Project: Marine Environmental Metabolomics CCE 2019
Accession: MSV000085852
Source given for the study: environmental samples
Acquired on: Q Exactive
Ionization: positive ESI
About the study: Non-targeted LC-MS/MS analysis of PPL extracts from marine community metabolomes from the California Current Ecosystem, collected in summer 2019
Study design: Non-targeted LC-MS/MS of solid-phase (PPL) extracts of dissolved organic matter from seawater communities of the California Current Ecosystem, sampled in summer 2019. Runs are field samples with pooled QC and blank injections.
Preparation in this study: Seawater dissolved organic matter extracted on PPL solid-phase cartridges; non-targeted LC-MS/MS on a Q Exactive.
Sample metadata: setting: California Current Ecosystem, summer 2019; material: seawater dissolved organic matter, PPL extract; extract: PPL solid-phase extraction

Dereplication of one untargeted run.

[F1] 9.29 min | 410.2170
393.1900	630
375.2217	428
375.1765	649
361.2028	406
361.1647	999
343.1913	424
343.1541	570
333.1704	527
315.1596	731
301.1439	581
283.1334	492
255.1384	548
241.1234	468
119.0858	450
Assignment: C21H32NO7+; most likely C21H28O7 as [M+NH4]+. No structure assigned. (p = 0.95).
Peak formulas, by exact mass: 119.0858 C9H11+ | 283.1334 C18H19O3+ (C3H13NO4 lost) | 301.1439 C18H21O4+ (C3H11NO3 lost) | 315.1596 C19H23O4+ (C2H9NO3 lost) | 333.1704 C19H25O5+ (C2H7NO2 lost) | 343.1541 C20H23O5+ (CH9NO2 lost) | 361.1647 C20H25O6+ (CH7NO lost)

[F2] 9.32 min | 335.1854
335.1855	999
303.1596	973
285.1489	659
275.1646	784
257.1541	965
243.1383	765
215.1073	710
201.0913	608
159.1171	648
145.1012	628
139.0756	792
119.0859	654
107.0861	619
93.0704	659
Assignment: The ion is C19H27O5+. (p = 1.00).
Peak formulas, by exact mass: 93.0704 C7H9+ | 107.0861 C8H11+ | 119.0859 C9H11+ | 139.0756 C8H11O2+ (C11H16O3 lost) | 145.1012 C11H13+ (C8H14O5 lost) | 159.1171 C12H15+ (C7H12O5 lost) | 201.0913 C13H13O2+ (C6H14O3 lost) | 215.1073 C14H15O2+ (C5H12O3 lost) | 243.1383 C16H19O2+ (C3H8O3 lost) | 257.1541 C17H21O2+ (C2H6O3 lost) | 275.1646 C17H23O3+ (C2H4O2 lost) | 285.1489 C18H21O3+ (CH6O2 lost) | 303.1596 C18H23O4+ (CH4O lost) | 335.1855 C19H27O5+ (precursor)

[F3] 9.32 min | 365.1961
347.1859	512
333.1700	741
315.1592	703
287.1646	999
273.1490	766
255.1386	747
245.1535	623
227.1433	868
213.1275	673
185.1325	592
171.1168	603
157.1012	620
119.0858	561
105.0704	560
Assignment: C20H29O6+; most likely C20H28O6 as [M+H]+. No structure assigned. (p = 0.87).
Peak formulas, by exact mass: 105.0704 C8H9+ | 119.0858 C9H11+ | 157.1012 C12H13+ | 171.1168 C13H15+ (C7H14O6 lost) | 185.1325 C14H17+ (C6H12O6 lost) | 213.1275 C15H17O+ (C5H12O5 lost) | 227.1433 C16H19O+ (C4H10O5 lost) | 245.1535 C16H21O2+ (C4H8O4 lost) | 255.1386 C17H19O2+ (C3H10O4 lost) | 273.1490 C17H21O3+ (C3H8O3 lost) | 287.1646 C18H23O3+ (C2H6O3 lost) | 315.1592 C19H23O4+ (CH6O2 lost) | 333.1700 C19H25O5+ (CH4O lost) | 347.1859 C20H27O5+ (H2O lost)

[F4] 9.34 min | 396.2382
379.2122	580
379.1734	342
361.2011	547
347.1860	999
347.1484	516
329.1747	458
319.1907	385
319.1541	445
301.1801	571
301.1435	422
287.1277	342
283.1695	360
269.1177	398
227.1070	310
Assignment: C21H34NO6+; most likely C21H30O6 as [M+NH4]+. No structure assigned. (p = 0.96).
Peak formulas, by exact mass: 283.1695 C19H23O2+ (C2H11NO4 lost) | 301.1435 C18H21O4+ (C3H13NO2 lost) | 301.1801 C19H25O3+ (C2H9NO3 lost) | 319.1541 C18H23O5+ (C3H11NO lost) | 319.1907 C19H27O4+ (C2H7NO2 lost) | 347.1860 C20H27O5+ (CH7NO lost) | 361.2011 C21H29O5+ (H2O + NH3 lost) | 379.2122 C21H31O6+ (NH3 lost)

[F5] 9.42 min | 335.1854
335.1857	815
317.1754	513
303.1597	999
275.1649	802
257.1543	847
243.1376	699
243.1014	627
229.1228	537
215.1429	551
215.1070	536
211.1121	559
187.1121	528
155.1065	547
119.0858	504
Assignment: The ion is C19H27O5+. (p = 1.00).
Peak formulas, by exact mass: 119.0858 C9H11+ | 155.1065 C9H15O2+ (C10H12O3 lost) | 187.1121 C13H15O+ (C6H12O4 lost) | 215.1070 C14H15O2+ (C5H12O3 lost) | 215.1429 C15H19O+ (C4H8O4 lost) | 229.1228 C15H17O2+ (C4H10O3 lost) | 257.1543 C17H21O2+ (C2H6O3 lost) | 275.1649 C17H23O3+ (C2H4O2 lost) | 303.1597 C18H23O4+ (CH4O lost) | 317.1754 C19H25O4+ (H2O lost) | 335.1857 C19H27O5+ (precursor)

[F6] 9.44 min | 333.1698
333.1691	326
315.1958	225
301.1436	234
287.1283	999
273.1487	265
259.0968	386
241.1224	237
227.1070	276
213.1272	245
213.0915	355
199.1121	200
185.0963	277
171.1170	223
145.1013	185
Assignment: The ion is C19H25O5+. (p = 0.99).
Peak formulas, by exact mass: 145.1013 C11H13+ (C8H12O5 lost) | 171.1170 C13H15+ (C6H10O5 lost) | 185.0963 C13H13O+ (C6H12O4 lost) | 199.1121 C14H15O+ (C5H10O4 lost) | 213.0915 C14H13O2+ (C5H12O3 lost) | 213.1272 C15H17O+ (C4H8O4 lost) | 227.1070 C15H15O2+ (C4H10O3 lost) | 241.1224 C16H17O2+ (C3H8O3 lost) | 259.0968 C15H15O4+ (C4H10O lost) | 273.1487 C17H21O3+ (C2H4O2 lost) | 287.1283 C17H19O4+ (C2H6O lost) | 301.1436 C18H21O4+ (CH4O lost) | 333.1691 C19H25O5+ (precursor)

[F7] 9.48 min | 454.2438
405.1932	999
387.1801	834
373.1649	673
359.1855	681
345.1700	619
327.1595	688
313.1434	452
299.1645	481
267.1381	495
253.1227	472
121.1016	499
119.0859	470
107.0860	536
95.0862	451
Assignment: The ion is C23H36NO8+. (p = 1.00).
Peak formulas, by exact mass: 95.0862 C7H11+ | 107.0860 C8H11+ | 119.0859 C9H11+ | 121.1016 C9H13+ | 327.1595 C20H23O4+ (C3H13NO4 lost) | 345.1700 C20H25O5+ (C3H11NO3 lost) | 359.1855 C21H27O5+ (C2H9NO3 lost) | 373.1649 C21H25O6+ (C2H11NO2 lost) | 405.1932 C22H29O7+ (CH7NO lost)

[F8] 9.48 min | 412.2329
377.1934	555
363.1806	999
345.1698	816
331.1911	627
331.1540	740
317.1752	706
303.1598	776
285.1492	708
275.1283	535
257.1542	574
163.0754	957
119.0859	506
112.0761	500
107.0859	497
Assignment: The ion is C21H34NO7+. (p = 1.00).
Peak formulas, by exact mass: 107.0859 C8H11+ | 119.0859 C9H11+ | 163.0754 C10H11O2+ | 285.1492 C18H21O3+ (C3H13NO4 lost) | 303.1598 C18H23O4+ (C3H11NO3 lost) | 317.1752 C19H25O4+ (C2H9NO3 lost) | 331.1911 C20H27O4+ (CH7NO3 lost) | 345.1698 C20H25O5+ (CH9NO2 lost) | 363.1806 C20H27O6+ (CH7NO lost)

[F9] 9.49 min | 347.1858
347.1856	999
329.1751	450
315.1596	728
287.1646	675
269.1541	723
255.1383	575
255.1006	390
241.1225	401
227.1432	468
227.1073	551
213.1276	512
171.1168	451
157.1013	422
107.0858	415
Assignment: The ion is C20H27O5+. (p = 1.00).
Peak formulas, by exact mass: 107.0858 C8H11+ | 157.1013 C12H13+ (C8H14O5 lost) | 171.1168 C13H15+ (C7H12O5 lost) | 213.1276 C15H17O+ (C5H10O4 lost) | 227.1073 C15H15O2+ (C5H12O3 lost) | 227.1432 C16H19O+ (C4H8O4 lost) | 241.1225 C16H17O2+ (C4H10O3 lost) | 255.1383 C17H19O2+ (C3H8O3 lost) | 269.1541 C18H21O2+ (C2H6O3 lost) | 287.1646 C18H23O3+ (C2H4O2 lost) | 315.1596 C19H23O4+ (CH4O lost) | 329.1751 C20H25O4+ (H2O lost) | 347.1856 C20H27O5+ (precursor)

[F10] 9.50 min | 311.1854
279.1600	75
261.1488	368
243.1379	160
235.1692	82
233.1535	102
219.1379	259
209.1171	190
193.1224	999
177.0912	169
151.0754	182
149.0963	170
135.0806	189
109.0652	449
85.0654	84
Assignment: The ion is C17H27O5+. (p = 1.00).
Peak formulas, by exact mass: 85.0654 C5H9O+ | 109.0652 C7H9O+ | 135.0806 C9H11O+ (C8H16O4 lost) | 149.0963 C10H13O+ (C7H14O4 lost) | 151.0754 C9H11O2+ (C8H16O3 lost) | 177.0912 C11H13O2+ (C6H14O3 lost) | 193.1224 C12H17O2+ (C5H10O3 lost) | 209.1171 C12H17O3+ (C5H10O2 lost) | 219.1379 C14H19O2+ (C3H8O3 lost) | 233.1535 C15H21O2+ (C2H6O3 lost) | 235.1692 C15H23O2+ (C2H4O3 lost) | 243.1379 C16H19O2+ (CH8O3 lost) | 261.1488 C16H21O3+ (CH6O2 lost) | 279.1600 C16H23O4+ (CH4O lost)

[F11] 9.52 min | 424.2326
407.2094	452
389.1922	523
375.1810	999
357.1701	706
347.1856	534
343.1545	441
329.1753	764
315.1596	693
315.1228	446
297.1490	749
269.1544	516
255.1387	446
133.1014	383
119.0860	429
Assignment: C22H34NO7+; most likely C22H30O7 as [M+NH4]+. No structure assigned. (p = 0.97).
Peak formulas, by exact mass: 119.0860 C9H11+ | 133.1014 C10H13+ | 297.1490 C19H21O3+ (C3H13NO4 lost) | 315.1596 C19H23O4+ (C3H11NO3 lost) | 329.1753 C20H25O4+ (C2H9NO3 lost) | 343.1545 C20H23O5+ (C2H11NO2 lost) | 347.1856 C20H27O5+ (C2H7NO2 lost) | 357.1701 C21H25O5+ (CH9NO2 lost) | 375.1810 C21H27O6+ (CH7NO lost)

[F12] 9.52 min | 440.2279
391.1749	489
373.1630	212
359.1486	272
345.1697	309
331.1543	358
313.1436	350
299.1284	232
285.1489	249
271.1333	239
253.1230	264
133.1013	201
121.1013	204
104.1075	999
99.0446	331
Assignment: The ion is C22H34NO8+. (p = 1.00).
Peak formulas, by exact mass: 99.0446 C5H7O2+ | 121.1013 C9H13+ | 133.1013 C10H13+ | 313.1436 C19H21O4+ (C3H13NO4 lost) | 331.1543 C19H23O5+ (C3H11NO3 lost) | 345.1697 C20H25O5+ (C2H9NO3 lost)

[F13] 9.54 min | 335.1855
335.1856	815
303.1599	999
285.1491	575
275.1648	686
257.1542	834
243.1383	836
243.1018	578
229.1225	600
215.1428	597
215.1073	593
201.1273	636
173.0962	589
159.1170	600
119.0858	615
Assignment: The ion is C19H27O5+. (p = 1.00).
Peak formulas, by exact mass: 119.0858 C9H11+ | 159.1170 C12H15+ (C7H12O5 lost) | 173.0962 C12H13O+ (C7H14O4 lost) | 201.1273 C14H17O+ (C5H10O4 lost) | 215.1073 C14H15O2+ (C5H12O3 lost) | 215.1428 C15H19O+ (C4H8O4 lost) | 229.1225 C15H17O2+ (C4H10O3 lost) | 243.1383 C16H19O2+ (C3H8O3 lost) | 257.1542 C17H21O2+ (C2H6O3 lost) | 275.1648 C17H23O3+ (C2H4O2 lost) | 285.1491 C18H21O3+ (CH6O2 lost) | 303.1599 C18H23O4+ (CH4O lost) | 335.1856 C19H27O5+ (precursor)

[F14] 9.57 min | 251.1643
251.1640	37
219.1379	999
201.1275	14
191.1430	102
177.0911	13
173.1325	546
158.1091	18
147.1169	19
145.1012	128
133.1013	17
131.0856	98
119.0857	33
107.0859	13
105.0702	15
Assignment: C15H23O3+; most likely C15H22O3 as [M+H]+. No structure assigned. (p = 0.96).
Peak formulas, by exact mass: 131.0856 C10H11+ (C5H12O3 lost) | 145.1012 C11H13+ (C4H10O3 lost) | 173.1325 C13H17+ (C2H6O3 lost) | 191.1430 C13H19O+ (C2H4O2 lost) | 219.1379 C14H19O2+ (CH4O lost) | 251.1640 C15H23O3+ (precursor)
Structure candidates for C15H22O3 [M+H]+, most likely first: 0.06 C=C1C2CCC(C)(C)C1CCC(=O)C2C(=O)OC | 0.04 3-(2-adamantyl)-2-(methoxymethyl)prop-2-enoic acid, COCC(=CC1C2CC3CC(C2)CC1C3)C(=O)O | 0.90 something else

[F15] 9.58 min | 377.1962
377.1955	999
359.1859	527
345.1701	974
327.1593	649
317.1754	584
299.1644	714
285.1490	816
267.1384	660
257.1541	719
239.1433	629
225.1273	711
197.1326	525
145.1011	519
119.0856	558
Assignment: C21H29O6+; most likely C21H28O6 as [M+H]+. No structure assigned. Likely class: Prenol lipids. (p = 0.87).
Peak formulas, by exact mass: 119.0856 C9H11+ | 145.1011 C11H13+ | 197.1326 C15H17+ (C6H12O6 lost) | 225.1273 C16H17O+ (C5H12O5 lost) | 239.1433 C17H19O+ (C4H10O5 lost) | 257.1541 C17H21O2+ (C4H8O4 lost) | 267.1384 C18H19O2+ (C3H10O4 lost) | 285.1490 C18H21O3+ (C3H8O3 lost) | 299.1644 C19H23O3+ (C2H6O3 lost) | 317.1754 C19H25O4+ (C2H4O2 lost) | 327.1593 C20H23O4+ (CH6O2 lost) | 345.1701 C20H25O5+ (CH4O lost) | 359.1859 C21H27O5+ (H2O lost) | 377.1955 C21H29O6+ (precursor)

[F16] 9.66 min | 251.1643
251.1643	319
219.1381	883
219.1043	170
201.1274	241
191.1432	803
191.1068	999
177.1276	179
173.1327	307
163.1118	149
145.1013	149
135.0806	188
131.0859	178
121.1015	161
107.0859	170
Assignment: C15H23O3+; most likely C15H22O3 as [M+H]+. No structure assigned. (p = 0.97).
Peak formulas, by exact mass: 107.0859 C8H11+ (C7H12O3 lost) | 121.1015 C9H13+ (C6H10O3 lost) | 131.0859 C10H11+ (C5H12O3 lost) | 135.0806 C9H11O+ (C6H12O2 lost) | 145.1013 C11H13+ (C4H10O3 lost) | 163.1118 C11H15O+ (C4H8O2 lost) | 173.1327 C13H17+ (C2H6O3 lost) | 177.1276 C12H17O+ (C3H6O2 lost) | 191.1068 C12H15O2+ (C3H8O lost) | 191.1432 C13H19O+ (C2H4O2 lost) | 201.1274 C14H17O+ (CH6O2 lost) | 219.1381 C14H19O2+ (CH4O lost) | 251.1643 C15H23O3+ (precursor)

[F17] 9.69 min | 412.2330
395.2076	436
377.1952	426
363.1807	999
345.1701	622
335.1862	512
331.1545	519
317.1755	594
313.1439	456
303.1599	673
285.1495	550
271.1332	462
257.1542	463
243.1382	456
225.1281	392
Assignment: C21H34NO7+; most likely C21H30O7 as [M+NH4]+. No structure assigned. (p = 0.98).
Peak formulas, by exact mass: 225.1281 C16H17O+ (C5H17NO6 lost) | 285.1495 C18H21O3+ (C3H13NO4 lost) | 303.1599 C18H23O4+ (C3H11NO3 lost) | 313.1439 C19H21O4+ (C2H13NO3 lost) | 317.1755 C19H25O4+ (C2H9NO3 lost) | 331.1545 C19H23O5+ (C2H11NO2 lost) | 335.1862 C19H27O5+ (C2H7NO2 lost) | 345.1701 C20H25O5+ (CH9NO2 lost) | 363.1807 C20H27O6+ (CH7NO lost) | 395.2076 C21H31O7+ (NH3 lost)

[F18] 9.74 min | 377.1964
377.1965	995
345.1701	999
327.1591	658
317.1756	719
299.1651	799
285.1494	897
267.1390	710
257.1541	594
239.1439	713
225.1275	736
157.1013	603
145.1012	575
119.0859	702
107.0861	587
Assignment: The ion is C21H29O6+. Likely class: Prenol lipids. (p = 1.00).
Peak formulas, by exact mass: 107.0861 C8H11+ | 119.0859 C9H11+ | 145.1012 C11H13+ | 157.1013 C12H13+ | 225.1275 C16H17O+ (C5H12O5 lost) | 239.1439 C17H19O+ (C4H10O5 lost) | 257.1541 C17H21O2+ (C4H8O4 lost) | 267.1390 C18H19O2+ (C3H10O4 lost) | 285.1494 C18H21O3+ (C3H8O3 lost) | 299.1651 C19H23O3+ (C2H6O3 lost) | 317.1756 C19H25O4+ (C2H4O2 lost) | 345.1701 C20H25O5+ (CH4O lost) | 377.1965 C21H29O6+ (precursor)

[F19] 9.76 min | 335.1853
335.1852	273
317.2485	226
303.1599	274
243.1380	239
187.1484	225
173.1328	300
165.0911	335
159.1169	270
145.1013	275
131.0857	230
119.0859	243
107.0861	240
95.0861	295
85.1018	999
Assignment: The ion is C19H27O5+. (p = 0.99).
Peak formulas, by exact mass: 85.1018 C6H13+ | 95.0861 C7H11+ | 107.0861 C8H11+ | 119.0859 C9H11+ | 131.0857 C10H11+ | 145.1013 C11H13+ (C8H14O5 lost) | 159.1169 C12H15+ (C7H12O5 lost) | 165.0911 C10H13O2+ (C9H14O3 lost) | 173.1328 C13H17+ (C6H10O5 lost) | 187.1484 C14H19+ (C5H8O5 lost) | 243.1380 C16H19O2+ (C3H8O3 lost) | 303.1599 C18H23O4+ (CH4O lost) | 335.1852 C19H27O5+ (precursor)

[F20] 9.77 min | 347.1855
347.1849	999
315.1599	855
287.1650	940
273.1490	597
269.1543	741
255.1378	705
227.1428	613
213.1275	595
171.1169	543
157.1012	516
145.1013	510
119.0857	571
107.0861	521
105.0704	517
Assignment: The ion is C20H27O5+. (p = 1.00).
Peak formulas, by exact mass: 105.0704 C8H9+ | 107.0861 C8H11+ | 119.0857 C9H11+ | 145.1013 C11H13+ | 157.1012 C12H13+ (C8H14O5 lost) | 171.1169 C13H15+ (C7H12O5 lost) | 213.1275 C15H17O+ (C5H10O4 lost) | 227.1428 C16H19O+ (C4H8O4 lost) | 255.1378 C17H19O2+ (C3H8O3 lost) | 269.1543 C18H21O2+ (C2H6O3 lost) | 273.1490 C17H21O3+ (C3H6O2 lost) | 287.1650 C18H23O3+ (C2H4O2 lost) | 315.1599 C19H23O4+ (CH4O lost) | 347.1849 C20H27O5+ (precursor)

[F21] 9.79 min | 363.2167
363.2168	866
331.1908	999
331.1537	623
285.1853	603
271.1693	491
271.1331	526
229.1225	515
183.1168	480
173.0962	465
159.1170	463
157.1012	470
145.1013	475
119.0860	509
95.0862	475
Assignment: The ion is C21H31O5+. (p = 1.00).
Peak formulas, by exact mass: 95.0862 C7H11+ | 119.0860 C9H11+ | 145.1013 C11H13+ | 157.1012 C12H13+ | 159.1170 C12H15+ | 173.0962 C12H13O+ (C9H18O4 lost) | 183.1168 C14H15+ (C7H16O5 lost) | 229.1225 C15H17O2+ (C6H14O3 lost) | 271.1693 C18H23O2+ (C3H8O3 lost) | 285.1853 C19H25O2+ (C2H6O3 lost) | 331.1908 C20H27O4+ (CH4O lost) | 363.2168 C21H31O5+ (precursor)

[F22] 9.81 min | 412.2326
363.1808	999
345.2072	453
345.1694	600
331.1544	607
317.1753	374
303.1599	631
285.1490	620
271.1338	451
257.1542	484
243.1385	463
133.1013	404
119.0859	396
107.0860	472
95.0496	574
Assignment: C21H34NO7+; most likely C21H30O7 as [M+NH4]+. No structure assigned. (p = 0.97).
Peak formulas, by exact mass: 95.0496 C6H7O+ | 107.0860 C8H11+ | 119.0859 C9H11+ | 133.1013 C10H13+ | 285.1490 C18H21O3+ (C3H13NO4 lost) | 303.1599 C18H23O4+ (C3H11NO3 lost) | 317.1753 C19H25O4+ (C2H9NO3 lost) | 331.1544 C19H23O5+ (C2H11NO2 lost) | 363.1808 C20H27O6+ (CH7NO lost)

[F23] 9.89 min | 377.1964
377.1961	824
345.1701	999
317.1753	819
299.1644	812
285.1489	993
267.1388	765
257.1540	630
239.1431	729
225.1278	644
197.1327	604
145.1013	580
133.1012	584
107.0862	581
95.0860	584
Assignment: C21H29O6+; most likely C21H28O6 as [M+H]+. No structure assigned. Likely class: Prenol lipids. (p = 0.86).
Peak formulas, by exact mass: 95.0860 C7H11+ | 107.0862 C8H11+ | 133.1012 C10H13+ | 145.1013 C11H13+ | 197.1327 C15H17+ (C6H12O6 lost) | 225.1278 C16H17O+ (C5H12O5 lost) | 239.1431 C17H19O+ (C4H10O5 lost) | 257.1540 C17H21O2+ (C4H8O4 lost) | 267.1388 C18H19O2+ (C3H10O4 lost) | 285.1489 C18H21O3+ (C3H8O3 lost) | 299.1644 C19H23O3+ (C2H6O3 lost) | 317.1753 C19H25O4+ (C2H4O2 lost) | 345.1701 C20H25O5+ (CH4O lost) | 377.1961 C21H29O6+ (precursor)

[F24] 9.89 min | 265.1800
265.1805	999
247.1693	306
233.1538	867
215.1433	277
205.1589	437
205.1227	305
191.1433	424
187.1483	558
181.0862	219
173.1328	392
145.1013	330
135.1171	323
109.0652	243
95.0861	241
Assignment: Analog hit: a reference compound | COC(=O)C1=CC(O)C23OOC1CC2(C)CCC3C(C)C | [M+H-2H2O]+ | delta +4.0313 | +H4. Ion formula C16H25O3+. Treat the relationship as a lead only.
Peak formulas, by exact mass: 95.0861 C7H11+ (C9H14O3 lost) | 109.0652 C7H9O+ (C9H16O2 lost) | 135.1171 C10H15+ (C6H10O3 lost) | 145.1013 C11H13+ (C5H12O3 lost) | 173.1328 C13H17+ (C3H8O3 lost) | 187.1483 C14H19+ (C2H6O3 lost) | 191.1433 C13H19O+ (C3H6O2 lost) | 205.1589 C14H21O+ (C2H4O2 lost) | 215.1433 C15H19O+ (CH6O2 lost) | 233.1538 C15H21O2+ (CH4O lost) | 247.1693 C16H23O2+ (H2O lost) | 265.1805 C16H25O3+ (precursor)

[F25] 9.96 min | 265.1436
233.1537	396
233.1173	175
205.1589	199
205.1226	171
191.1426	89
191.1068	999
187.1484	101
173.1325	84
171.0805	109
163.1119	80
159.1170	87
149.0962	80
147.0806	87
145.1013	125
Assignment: C15H21O4+; most likely C15H20O4 as [M+H]+. No structure assigned. (p = 0.88).
Peak formulas, by exact mass: 145.1013 C11H13+ (C4H8O4 lost) | 147.0806 C10H11O+ (C5H10O3 lost) | 149.0962 C10H13O+ (C5H8O3 lost) | 159.1170 C12H15+ (C3H6O4 lost) | 163.1119 C11H15O+ (C4H6O3 lost) | 171.0805 C12H11O+ (C3H10O3 lost) | 173.1325 C13H17+ (C2H4O4 lost) | 187.1484 C14H19+ (CH2O4 lost) | 191.1068 C12H15O2+ (C3H6O2 lost) | 205.1226 C13H17O2+ (C2H4O2 lost) | 233.1173 C14H17O3+ (CH4O lost)

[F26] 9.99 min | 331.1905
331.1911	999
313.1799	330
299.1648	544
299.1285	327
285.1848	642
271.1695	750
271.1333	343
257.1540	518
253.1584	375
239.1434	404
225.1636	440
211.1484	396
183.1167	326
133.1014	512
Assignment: The ion is C20H27O4+. (p = 1.00).
Peak formulas, by exact mass: 133.1014 C10H13+ (C10H14O4 lost) | 183.1167 C14H15+ (C6H12O4 lost) | 211.1484 C16H19+ (C4H8O4 lost) | 225.1636 C17H21+ (C3H6O4 lost) | 239.1434 C17H19O+ (C3H8O3 lost) | 257.1540 C17H21O2+ (C3H6O2 lost) | 271.1333 C17H19O3+ (C3H8O lost) | 271.1695 C18H23O2+ (C2H4O2 lost) | 285.1848 C19H25O2+ (CH2O2 lost) | 299.1648 C19H23O3+ (CH4O lost) | 313.1799 C20H25O3+ (H2O lost) | 331.1911 C20H27O4+ (precursor)

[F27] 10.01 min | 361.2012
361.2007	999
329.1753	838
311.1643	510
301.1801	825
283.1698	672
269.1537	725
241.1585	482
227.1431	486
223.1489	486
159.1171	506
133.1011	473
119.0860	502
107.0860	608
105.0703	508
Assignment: The ion is C21H29O5+. (p = 1.00).
Peak formulas, by exact mass: 105.0703 C8H9+ | 107.0860 C8H11+ | 119.0860 C9H11+ | 133.1011 C10H13+ | 159.1171 C12H15+ | 223.1489 C17H19+ (C4H10O5 lost) | 227.1431 C16H19O+ (C5H10O4 lost) | 241.1585 C17H21O+ (C4H8O4 lost) | 269.1537 C18H21O2+ (C3H8O3 lost) | 283.1698 C19H23O2+ (C2H6O3 lost) | 301.1801 C19H25O3+ (C2H4O2 lost) | 311.1643 C20H23O3+ (CH6O2 lost) | 329.1753 C20H25O4+ (CH4O lost) | 361.2007 C21H29O5+ (precursor)

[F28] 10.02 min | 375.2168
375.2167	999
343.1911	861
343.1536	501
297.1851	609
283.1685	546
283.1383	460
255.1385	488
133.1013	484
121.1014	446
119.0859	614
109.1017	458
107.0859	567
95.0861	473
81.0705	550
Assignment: The ion is C22H31O5+. (p = 1.00).
Peak formulas, by exact mass: 81.0705 C6H9+ | 95.0861 C7H11+ | 107.0859 C8H11+ | 109.1017 C8H13+ | 119.0859 C9H11+ | 121.1014 C9H13+ | 133.1013 C10H13+ | 255.1385 C17H19O2+ (C5H12O3 lost) | 297.1851 C20H25O2+ (C2H6O3 lost) | 343.1911 C21H27O4+ (CH4O lost) | 375.2167 C22H31O5+ (precursor)

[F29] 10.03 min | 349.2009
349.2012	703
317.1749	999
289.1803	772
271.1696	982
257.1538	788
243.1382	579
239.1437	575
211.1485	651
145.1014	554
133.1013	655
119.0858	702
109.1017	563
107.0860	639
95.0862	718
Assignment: The ion is C20H29O5+. (p = 1.00).
Peak formulas, by exact mass: 95.0862 C7H11+ | 107.0860 C8H11+ | 109.1017 C8H13+ | 119.0858 C9H11+ | 133.1013 C10H13+ | 145.1014 C11H13+ | 211.1485 C16H19+ (C4H10O5 lost) | 239.1437 C17H19O+ (C3H10O4 lost) | 243.1382 C16H19O2+ (C4H10O3 lost) | 257.1538 C17H21O2+ (C3H8O3 lost) | 271.1696 C18H23O2+ (C2H6O3 lost) | 289.1803 C18H25O3+ (C2H4O2 lost) | 317.1749 C19H25O4+ (CH4O lost) | 349.2012 C20H29O5+ (precursor)

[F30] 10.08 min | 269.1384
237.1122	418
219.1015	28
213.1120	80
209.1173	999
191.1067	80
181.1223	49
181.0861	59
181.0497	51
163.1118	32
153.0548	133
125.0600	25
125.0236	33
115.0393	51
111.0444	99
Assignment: The ion is C14H21O5+. (p = 1.00).
Peak formulas, by exact mass: 111.0444 C6H7O2+ (C8H14O3 lost) | 115.0393 C5H7O3+ (C9H14O2 lost) | 153.0548 C8H9O3+ (C6H12O2 lost) | 181.0497 C9H9O4+ (C5H12O lost) | 181.0861 C10H13O3+ (C4H8O2 lost) | 181.1223 C11H17O2+ (C3H4O3 lost) | 191.1067 C12H15O2+ (C2H6O3 lost) | 209.1173 C12H17O3+ (C2H4O2 lost) | 213.1120 C11H17O4+ (C3H4O lost) | 237.1122 C13H17O4+ (CH4O lost)
